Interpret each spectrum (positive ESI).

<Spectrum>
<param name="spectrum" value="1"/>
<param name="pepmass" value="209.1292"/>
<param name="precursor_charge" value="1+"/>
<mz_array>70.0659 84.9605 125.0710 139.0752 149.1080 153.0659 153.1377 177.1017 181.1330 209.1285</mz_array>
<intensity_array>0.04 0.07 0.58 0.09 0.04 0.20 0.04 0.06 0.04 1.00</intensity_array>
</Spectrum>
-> The ion is C11H17N2O2+. (p = 0.97). Elutes at 23.0 min.
Peak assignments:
209.1285 = C11H17N2O2+ (precursor)
181.1330 = C10H17N2O+ loss of CO
177.1017 = C10H13N2O+ loss of CH4O
153.0659 = C7H9N2O2+ loss of C4H8
149.1080 = C9H13N2+ loss of C2H4O2
139.0752 = C8H11O2+ loss of C3H6N2
125.0710 = C6H9N2O+ loss of C5H8O
70.0659 = C4H8N+

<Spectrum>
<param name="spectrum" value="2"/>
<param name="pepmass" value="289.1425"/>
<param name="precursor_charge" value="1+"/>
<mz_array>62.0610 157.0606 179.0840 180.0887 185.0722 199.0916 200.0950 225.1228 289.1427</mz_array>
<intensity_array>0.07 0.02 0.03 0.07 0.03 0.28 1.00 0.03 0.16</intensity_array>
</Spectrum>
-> No annotation. Elutes at 22.8 min.

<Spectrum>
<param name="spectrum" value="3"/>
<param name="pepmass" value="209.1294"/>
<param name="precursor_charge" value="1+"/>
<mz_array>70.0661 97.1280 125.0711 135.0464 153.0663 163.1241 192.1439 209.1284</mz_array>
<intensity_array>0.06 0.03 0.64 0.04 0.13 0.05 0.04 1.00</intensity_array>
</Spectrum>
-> The ion is C11H17N2O2+. (p = 0.97). Elutes at 22.5 min.
Peak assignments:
209.1284 = C11H17N2O2+ (precursor)
163.1241 = C10H15N2+ loss of CH2O2
153.0663 = C7H9N2O2+ loss of C4H8
125.0711 = C6H9N2O+ loss of C5H8O
70.0661 = C4H8N+

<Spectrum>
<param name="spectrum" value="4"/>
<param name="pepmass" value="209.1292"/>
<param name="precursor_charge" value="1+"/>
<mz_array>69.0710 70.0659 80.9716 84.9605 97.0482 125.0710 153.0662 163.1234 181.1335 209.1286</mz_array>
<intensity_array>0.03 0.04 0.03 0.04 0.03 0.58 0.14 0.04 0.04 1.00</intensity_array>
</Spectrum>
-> The ion is C11H17N2O2+. (p = 0.97). Elutes at 22.7 min.
Peak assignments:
209.1286 = C11H17N2O2+ (precursor)
181.1335 = C10H17N2O+ loss of CO
163.1234 = C10H15N2+ loss of CH2O2
153.0662 = C7H9N2O2+ loss of C4H8
125.0710 = C6H9N2O+ loss of C5H8O
70.0659 = C4H8N+

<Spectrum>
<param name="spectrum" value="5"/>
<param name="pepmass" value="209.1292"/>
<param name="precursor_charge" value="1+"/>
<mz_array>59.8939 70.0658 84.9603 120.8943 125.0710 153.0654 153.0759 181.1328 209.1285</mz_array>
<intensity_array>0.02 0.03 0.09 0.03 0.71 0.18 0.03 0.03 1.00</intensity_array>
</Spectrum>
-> The ion is C11H17N2O2+. (p = 0.97). Elutes at 22.7 min.
Peak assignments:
209.1285 = C11H17N2O2+ (precursor)
181.1328 = C10H17N2O+ loss of CO
153.0654 = C7H9N2O2+ loss of C4H8
125.0710 = C6H9N2O+ loss of C5H8O
70.0658 = C4H8N+

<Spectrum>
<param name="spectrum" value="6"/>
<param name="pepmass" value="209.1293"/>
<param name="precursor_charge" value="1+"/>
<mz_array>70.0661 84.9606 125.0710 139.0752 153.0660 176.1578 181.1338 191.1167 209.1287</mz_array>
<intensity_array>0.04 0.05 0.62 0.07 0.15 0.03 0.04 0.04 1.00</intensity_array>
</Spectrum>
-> The ion is C11H17N2O2+. (p = 0.97). Elutes at 22.9 min.
Peak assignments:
209.1287 = C11H17N2O2+ (precursor)
181.1338 = C10H17N2O+ loss of CO
153.0660 = C7H9N2O2+ loss of C4H8
139.0752 = C8H11O2+ loss of C3H6N2
125.0710 = C6H9N2O+ loss of C5H8O
70.0661 = C4H8N+

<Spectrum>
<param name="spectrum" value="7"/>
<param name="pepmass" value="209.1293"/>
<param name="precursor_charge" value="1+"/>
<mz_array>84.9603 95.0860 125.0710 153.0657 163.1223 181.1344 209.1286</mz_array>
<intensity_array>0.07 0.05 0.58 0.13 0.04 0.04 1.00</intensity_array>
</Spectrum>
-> The ion is C11H17N2O2+. (p = 0.97). Elutes at 22.9 min.
Peak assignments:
209.1286 = C11H17N2O2+ (precursor)
181.1344 = C10H17N2O+ loss of CO
163.1223 = C10H15N2+ loss of CH2O2
153.0657 = C7H9N2O2+ loss of C4H8
125.0710 = C6H9N2O+ loss of C5H8O
95.0860 = C7H11+

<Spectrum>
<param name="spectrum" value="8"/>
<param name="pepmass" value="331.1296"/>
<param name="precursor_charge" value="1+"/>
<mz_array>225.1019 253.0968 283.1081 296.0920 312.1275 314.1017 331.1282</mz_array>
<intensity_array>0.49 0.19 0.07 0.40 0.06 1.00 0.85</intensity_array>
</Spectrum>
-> Ion formula probably C17H19N2O5+. (p = 0.58). Elutes at 22.9 min.
Peak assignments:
331.1282 = C17H19N2O5+ (precursor)
314.1017 = C17H16NO5+ loss of NH3
296.0920 = C17H14NO4+ loss of H2O + NH3
283.1081 = C16H15N2O3+ loss of CH4O2
253.0968 = C15H13N2O2+ loss of C2H6O3
225.1019 = C14H13N2O+

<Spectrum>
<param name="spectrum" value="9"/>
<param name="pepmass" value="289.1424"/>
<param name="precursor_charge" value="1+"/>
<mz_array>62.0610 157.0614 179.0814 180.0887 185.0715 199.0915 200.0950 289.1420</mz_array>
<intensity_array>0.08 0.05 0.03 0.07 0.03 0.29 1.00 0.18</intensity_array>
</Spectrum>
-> Unassigned. Elutes at 22.7 min.

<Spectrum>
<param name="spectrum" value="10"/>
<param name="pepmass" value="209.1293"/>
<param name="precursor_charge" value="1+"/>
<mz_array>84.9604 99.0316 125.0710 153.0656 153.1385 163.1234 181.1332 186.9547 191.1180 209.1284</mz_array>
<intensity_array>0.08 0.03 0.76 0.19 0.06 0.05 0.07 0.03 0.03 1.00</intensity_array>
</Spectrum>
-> The ion is C11H17N2O2+. (p = 0.97). Elutes at 22.6 min.
Peak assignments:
209.1284 = C11H17N2O2+ (precursor)
191.1180 = C11H15N2O+ loss of H2O
181.1332 = C10H17N2O+ loss of CO
163.1234 = C10H15N2+ loss of CH2O2
153.1385 = C9H17N2+ loss of C2O2
153.0656 = C7H9N2O2+ loss of C4H8
125.0710 = C6H9N2O+ loss of C5H8O

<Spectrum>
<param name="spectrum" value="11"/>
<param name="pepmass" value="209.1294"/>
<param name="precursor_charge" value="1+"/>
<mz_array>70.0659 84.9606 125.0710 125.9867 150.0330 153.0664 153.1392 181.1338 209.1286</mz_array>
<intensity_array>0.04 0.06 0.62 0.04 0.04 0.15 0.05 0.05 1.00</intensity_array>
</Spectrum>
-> The ion is C11H17N2O2+. (p = 0.97). Elutes at 22.5 min.
Peak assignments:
209.1286 = C11H17N2O2+ (precursor)
181.1338 = C10H17N2O+ loss of CO
153.1392 = C9H17N2+ loss of C2O2
153.0664 = C7H9N2O2+ loss of C4H8
125.0710 = C6H9N2O+ loss of C5H8O
70.0659 = C4H8N+

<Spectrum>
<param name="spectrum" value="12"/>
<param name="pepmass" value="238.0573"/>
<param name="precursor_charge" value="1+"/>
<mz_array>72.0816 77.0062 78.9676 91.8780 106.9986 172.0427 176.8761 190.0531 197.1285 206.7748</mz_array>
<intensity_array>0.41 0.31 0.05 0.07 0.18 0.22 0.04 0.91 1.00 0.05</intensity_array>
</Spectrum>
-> No confident match or formula. Elutes at 23.1 min.

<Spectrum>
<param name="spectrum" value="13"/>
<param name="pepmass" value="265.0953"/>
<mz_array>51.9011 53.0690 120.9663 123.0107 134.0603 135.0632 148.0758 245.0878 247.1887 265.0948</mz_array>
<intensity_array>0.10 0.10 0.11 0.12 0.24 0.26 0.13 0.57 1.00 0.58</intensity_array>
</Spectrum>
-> Unknown. Elutes at 23.2 min.

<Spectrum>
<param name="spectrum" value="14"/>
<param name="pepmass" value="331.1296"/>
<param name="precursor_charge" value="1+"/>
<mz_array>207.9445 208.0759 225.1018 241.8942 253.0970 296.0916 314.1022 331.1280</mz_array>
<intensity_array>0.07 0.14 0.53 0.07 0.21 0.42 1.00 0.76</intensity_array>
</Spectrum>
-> Ion formula probably C17H19N2O5+. (p = 0.58). Elutes at 22.9 min.
Peak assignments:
331.1280 = C17H19N2O5+ (precursor)
314.1022 = C17H16NO5+ loss of NH3
296.0916 = C17H14NO4+ loss of H2O + NH3
253.0970 = C15H13N2O2+ loss of C2H6O3
225.1018 = C14H13N2O+
208.0759 = C14H10NO+

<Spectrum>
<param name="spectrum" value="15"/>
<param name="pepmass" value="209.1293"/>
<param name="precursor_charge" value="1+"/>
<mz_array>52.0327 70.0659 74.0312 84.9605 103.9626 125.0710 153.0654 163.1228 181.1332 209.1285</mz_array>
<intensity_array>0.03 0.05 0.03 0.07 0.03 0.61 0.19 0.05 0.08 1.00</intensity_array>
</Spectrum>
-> The ion is C11H17N2O2+. (p = 0.97). Elutes at 22.5 min.
Peak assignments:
209.1285 = C11H17N2O2+ (precursor)
181.1332 = C10H17N2O+ loss of CO
163.1228 = C10H15N2+ loss of CH2O2
153.0654 = C7H9N2O2+ loss of C4H8
125.0710 = C6H9N2O+ loss of C5H8O
70.0659 = C4H8N+

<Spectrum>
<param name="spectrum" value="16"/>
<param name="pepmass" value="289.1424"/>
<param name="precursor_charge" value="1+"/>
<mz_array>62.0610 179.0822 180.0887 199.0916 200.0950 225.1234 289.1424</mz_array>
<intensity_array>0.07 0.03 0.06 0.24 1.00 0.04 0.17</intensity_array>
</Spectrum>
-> No annotation. Elutes at 23.0 min.

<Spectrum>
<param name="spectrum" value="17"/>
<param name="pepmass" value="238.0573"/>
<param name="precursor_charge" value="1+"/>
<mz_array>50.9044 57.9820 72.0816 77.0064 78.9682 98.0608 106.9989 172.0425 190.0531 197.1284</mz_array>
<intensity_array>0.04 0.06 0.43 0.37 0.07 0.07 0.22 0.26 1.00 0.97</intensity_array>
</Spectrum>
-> Unknown. Elutes at 23.1 min.

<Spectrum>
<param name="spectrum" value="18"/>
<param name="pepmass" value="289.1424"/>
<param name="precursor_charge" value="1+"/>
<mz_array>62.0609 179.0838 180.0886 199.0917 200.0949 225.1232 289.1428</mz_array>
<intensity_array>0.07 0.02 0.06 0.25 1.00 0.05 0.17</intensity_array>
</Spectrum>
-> Unknown. Elutes at 23.1 min.

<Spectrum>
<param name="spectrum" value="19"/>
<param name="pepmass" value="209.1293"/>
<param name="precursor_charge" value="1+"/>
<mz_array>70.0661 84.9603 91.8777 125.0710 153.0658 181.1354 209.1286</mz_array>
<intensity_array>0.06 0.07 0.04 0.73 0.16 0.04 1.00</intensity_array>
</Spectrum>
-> The ion is C11H17N2O2+. (p = 0.97). Elutes at 22.6 min.
Peak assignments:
209.1286 = C11H17N2O2+ (precursor)
153.0658 = C7H9N2O2+ loss of C4H8
125.0710 = C6H9N2O+ loss of C5H8O
70.0661 = C4H8N+

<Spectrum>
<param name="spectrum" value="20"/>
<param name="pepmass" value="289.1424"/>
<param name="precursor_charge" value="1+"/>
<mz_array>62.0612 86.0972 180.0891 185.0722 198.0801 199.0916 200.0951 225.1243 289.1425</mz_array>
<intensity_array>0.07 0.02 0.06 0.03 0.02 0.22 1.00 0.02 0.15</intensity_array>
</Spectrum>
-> Unknown. Elutes at 23.0 min.

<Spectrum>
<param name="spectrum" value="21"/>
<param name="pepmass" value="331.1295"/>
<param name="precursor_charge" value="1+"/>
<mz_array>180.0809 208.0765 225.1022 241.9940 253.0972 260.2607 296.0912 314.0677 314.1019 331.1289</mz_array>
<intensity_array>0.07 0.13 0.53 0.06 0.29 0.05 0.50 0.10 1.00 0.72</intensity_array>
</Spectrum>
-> Ion formula probably C17H19N2O5+. (p = 0.58). Elutes at 22.9 min.
Peak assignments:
331.1289 = C17H19N2O5+ (precursor)
314.1019 = C17H16NO5+ loss of NH3
296.0912 = C17H14NO4+ loss of H2O + NH3
253.0972 = C15H13N2O2+ loss of C2H6O3
225.1022 = C14H13N2O+
208.0765 = C14H10NO+
180.0809 = C13H10N+

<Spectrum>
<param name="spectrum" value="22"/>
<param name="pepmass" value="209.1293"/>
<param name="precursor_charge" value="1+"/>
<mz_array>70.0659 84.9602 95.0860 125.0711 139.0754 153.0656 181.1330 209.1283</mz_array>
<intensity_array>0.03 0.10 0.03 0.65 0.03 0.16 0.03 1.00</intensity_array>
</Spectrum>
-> The ion is C11H17N2O2+. (p = 0.97). Elutes at 22.8 min.
Peak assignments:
209.1283 = C11H17N2O2+ (precursor)
181.1330 = C10H17N2O+ loss of CO
153.0656 = C7H9N2O2+ loss of C4H8
139.0754 = C8H11O2+ loss of C3H6N2
125.0711 = C6H9N2O+ loss of C5H8O
95.0860 = C7H11+
70.0659 = C4H8N+

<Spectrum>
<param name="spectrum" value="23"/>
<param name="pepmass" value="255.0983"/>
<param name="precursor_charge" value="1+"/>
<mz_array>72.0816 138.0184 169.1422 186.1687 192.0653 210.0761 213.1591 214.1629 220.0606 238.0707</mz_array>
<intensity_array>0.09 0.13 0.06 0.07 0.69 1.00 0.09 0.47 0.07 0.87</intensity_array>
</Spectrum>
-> The ion is C11H15N2O5+. (p = 1.00). Elutes at 22.5 min.
Peak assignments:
238.0707 = C11H12NO5+ loss of NH3
220.0606 = C11H10NO4+ loss of H2O + NH3
210.0761 = C10H12NO4+ loss of CH3NO
192.0653 = C10H10NO3+ loss of CH5NO2
138.0184 = C6H4NO3+
72.0816 = C4H10N+

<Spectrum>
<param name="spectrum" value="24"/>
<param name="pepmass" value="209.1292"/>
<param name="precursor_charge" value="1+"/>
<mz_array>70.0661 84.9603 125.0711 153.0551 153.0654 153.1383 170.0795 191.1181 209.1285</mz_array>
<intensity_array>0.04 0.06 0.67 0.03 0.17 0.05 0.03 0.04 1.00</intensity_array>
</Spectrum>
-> The ion is C11H17N2O2+. (p = 0.97). Elutes at 22.7 min.
Peak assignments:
209.1285 = C11H17N2O2+ (precursor)
191.1181 = C11H15N2O+ loss of H2O
153.1383 = C9H17N2+ loss of C2O2
153.0654 = C7H9N2O2+ loss of C4H8
125.0711 = C6H9N2O+ loss of C5H8O
70.0661 = C4H8N+

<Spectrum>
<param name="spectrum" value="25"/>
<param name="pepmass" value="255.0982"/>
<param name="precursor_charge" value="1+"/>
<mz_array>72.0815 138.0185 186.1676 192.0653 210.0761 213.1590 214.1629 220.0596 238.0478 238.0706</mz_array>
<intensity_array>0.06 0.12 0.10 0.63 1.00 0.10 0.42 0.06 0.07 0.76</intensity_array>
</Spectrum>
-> The ion is C11H15N2O5+. (p = 1.00). Elutes at 22.5 min.
Peak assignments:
238.0706 = C11H12NO5+ loss of NH3
210.0761 = C10H12NO4+ loss of CH3NO
192.0653 = C10H10NO3+ loss of CH5NO2
138.0185 = C6H4NO3+
72.0815 = C4H10N+

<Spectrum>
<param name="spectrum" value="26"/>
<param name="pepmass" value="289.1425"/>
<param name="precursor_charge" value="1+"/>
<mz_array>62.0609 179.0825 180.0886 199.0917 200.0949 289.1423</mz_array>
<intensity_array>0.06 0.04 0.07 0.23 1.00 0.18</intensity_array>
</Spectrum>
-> No confident match or formula. Elutes at 22.5 min.

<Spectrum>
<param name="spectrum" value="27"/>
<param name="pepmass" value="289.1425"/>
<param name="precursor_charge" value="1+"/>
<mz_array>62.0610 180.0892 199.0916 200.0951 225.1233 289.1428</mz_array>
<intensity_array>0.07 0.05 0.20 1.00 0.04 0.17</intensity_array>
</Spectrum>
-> Unassigned. Elutes at 22.9 min.

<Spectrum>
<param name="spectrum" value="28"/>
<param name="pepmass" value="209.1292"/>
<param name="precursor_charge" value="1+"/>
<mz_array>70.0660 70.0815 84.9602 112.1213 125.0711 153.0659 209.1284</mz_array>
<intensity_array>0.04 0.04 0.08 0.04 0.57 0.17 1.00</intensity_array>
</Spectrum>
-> The ion is C11H17N2O2+. (p = 0.97). Elutes at 22.7 min.
Peak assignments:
209.1284 = C11H17N2O2+ (precursor)
153.0659 = C7H9N2O2+ loss of C4H8
125.0711 = C6H9N2O+ loss of C5H8O
70.0660 = C4H8N+

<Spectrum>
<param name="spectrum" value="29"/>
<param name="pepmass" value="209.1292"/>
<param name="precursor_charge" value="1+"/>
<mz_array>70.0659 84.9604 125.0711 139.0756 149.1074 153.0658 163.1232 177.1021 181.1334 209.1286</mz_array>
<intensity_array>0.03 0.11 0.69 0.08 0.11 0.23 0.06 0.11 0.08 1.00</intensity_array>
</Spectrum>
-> Ion formula probably C11H17N2O2+. (p = 0.86). Elutes at 23.0 min.
Peak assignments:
209.1286 = C11H17N2O2+ (precursor)
181.1334 = C10H17N2O+ loss of CO
177.1021 = C10H13N2O+ loss of CH4O
163.1232 = C10H15N2+ loss of CH2O2
153.0658 = C7H9N2O2+ loss of C4H8
149.1074 = C9H13N2+ loss of C2H4O2
139.0756 = C8H11O2+ loss of C3H6N2
125.0711 = C6H9N2O+ loss of C5H8O
70.0659 = C4H8N+

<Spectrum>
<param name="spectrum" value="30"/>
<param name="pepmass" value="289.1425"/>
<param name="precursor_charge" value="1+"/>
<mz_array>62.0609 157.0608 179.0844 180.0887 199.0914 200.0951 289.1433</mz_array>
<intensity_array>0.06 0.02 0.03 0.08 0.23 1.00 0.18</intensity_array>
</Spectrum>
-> Unknown. Elutes at 22.9 min.

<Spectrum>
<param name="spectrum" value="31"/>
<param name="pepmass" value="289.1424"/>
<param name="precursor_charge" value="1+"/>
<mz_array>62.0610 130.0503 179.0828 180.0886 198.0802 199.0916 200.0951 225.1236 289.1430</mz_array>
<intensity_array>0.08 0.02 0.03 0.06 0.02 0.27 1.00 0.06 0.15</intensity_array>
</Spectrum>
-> Unknown. Elutes at 23.2 min.

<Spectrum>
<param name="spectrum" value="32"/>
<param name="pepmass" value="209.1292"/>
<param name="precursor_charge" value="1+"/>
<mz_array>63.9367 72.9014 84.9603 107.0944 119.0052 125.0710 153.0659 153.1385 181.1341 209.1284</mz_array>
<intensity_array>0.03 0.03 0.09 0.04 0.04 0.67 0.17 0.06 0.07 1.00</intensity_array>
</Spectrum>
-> The ion is C11H17N2O2+. (p = 0.97). Elutes at 22.8 min.
Peak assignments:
209.1284 = C11H17N2O2+ (precursor)
181.1341 = C10H17N2O+ loss of CO
153.1385 = C9H17N2+ loss of C2O2
153.0659 = C7H9N2O2+ loss of C4H8
125.0710 = C6H9N2O+ loss of C5H8O

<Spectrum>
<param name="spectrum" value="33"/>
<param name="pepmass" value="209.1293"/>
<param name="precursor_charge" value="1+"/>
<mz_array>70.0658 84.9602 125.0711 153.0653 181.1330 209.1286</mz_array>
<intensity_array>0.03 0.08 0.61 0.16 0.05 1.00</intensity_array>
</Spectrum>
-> The ion is C11H17N2O2+. (p = 0.97). Elutes at 22.6 min.
Peak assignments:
209.1286 = C11H17N2O2+ (precursor)
181.1330 = C10H17N2O+ loss of CO
153.0653 = C7H9N2O2+ loss of C4H8
125.0711 = C6H9N2O+ loss of C5H8O
70.0658 = C4H8N+

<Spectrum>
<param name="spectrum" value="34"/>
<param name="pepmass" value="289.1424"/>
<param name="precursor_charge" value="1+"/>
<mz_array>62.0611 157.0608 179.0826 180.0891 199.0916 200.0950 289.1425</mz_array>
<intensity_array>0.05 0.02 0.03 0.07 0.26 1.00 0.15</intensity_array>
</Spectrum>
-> Not annotated. Elutes at 22.7 min.

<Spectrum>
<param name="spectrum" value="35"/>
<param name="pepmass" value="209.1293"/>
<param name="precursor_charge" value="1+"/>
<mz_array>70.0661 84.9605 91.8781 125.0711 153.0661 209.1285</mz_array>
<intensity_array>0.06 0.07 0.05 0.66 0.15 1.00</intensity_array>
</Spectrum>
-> The ion is C11H17N2O2+. (p = 0.99). Elutes at 22.8 min.
Peak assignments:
209.1285 = C11H17N2O2+ (precursor)
153.0661 = C7H9N2O2+ loss of C4H8
125.0711 = C6H9N2O+ loss of C5H8O
70.0661 = C4H8N+

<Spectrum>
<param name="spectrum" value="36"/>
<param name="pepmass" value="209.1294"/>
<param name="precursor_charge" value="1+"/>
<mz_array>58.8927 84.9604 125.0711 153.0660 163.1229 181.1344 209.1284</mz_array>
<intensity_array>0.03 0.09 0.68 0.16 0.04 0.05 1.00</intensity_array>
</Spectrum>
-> The ion is C11H17N2O2+. (p = 0.97). Elutes at 22.5 min.
Peak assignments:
209.1284 = C11H17N2O2+ (precursor)
181.1344 = C10H17N2O+ loss of CO
163.1229 = C10H15N2+ loss of CH2O2
153.0660 = C7H9N2O2+ loss of C4H8
125.0711 = C6H9N2O+ loss of C5H8O

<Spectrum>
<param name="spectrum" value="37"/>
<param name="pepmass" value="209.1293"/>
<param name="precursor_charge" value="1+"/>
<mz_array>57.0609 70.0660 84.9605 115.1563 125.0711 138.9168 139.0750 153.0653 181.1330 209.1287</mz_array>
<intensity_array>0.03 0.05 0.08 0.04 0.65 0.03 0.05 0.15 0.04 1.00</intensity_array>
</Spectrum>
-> The ion is C11H17N2O2+. (p = 0.97). Elutes at 22.6 min.
Peak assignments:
209.1287 = C11H17N2O2+ (precursor)
181.1330 = C10H17N2O+ loss of CO
153.0653 = C7H9N2O2+ loss of C4H8
139.0750 = C8H11O2+ loss of C3H6N2
125.0711 = C6H9N2O+ loss of C5H8O
70.0660 = C4H8N+

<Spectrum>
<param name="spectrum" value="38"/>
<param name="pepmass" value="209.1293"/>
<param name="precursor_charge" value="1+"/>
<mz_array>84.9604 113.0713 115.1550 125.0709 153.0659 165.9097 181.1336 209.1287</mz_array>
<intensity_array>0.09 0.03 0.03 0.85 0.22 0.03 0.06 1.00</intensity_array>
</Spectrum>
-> The ion is C11H17N2O2+. (p = 0.97). Elutes at 22.9 min.
Peak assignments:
209.1287 = C11H17N2O2+ (precursor)
181.1336 = C10H17N2O+ loss of CO
153.0659 = C7H9N2O2+ loss of C4H8
125.0709 = C6H9N2O+ loss of C5H8O

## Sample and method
Source: Streptomyces coelicolor
Acquired on: Diones UltiMate 3000
Preparation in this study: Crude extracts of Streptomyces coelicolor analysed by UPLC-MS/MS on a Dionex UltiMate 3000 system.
Study: Streptomyces data August 2019
Accession: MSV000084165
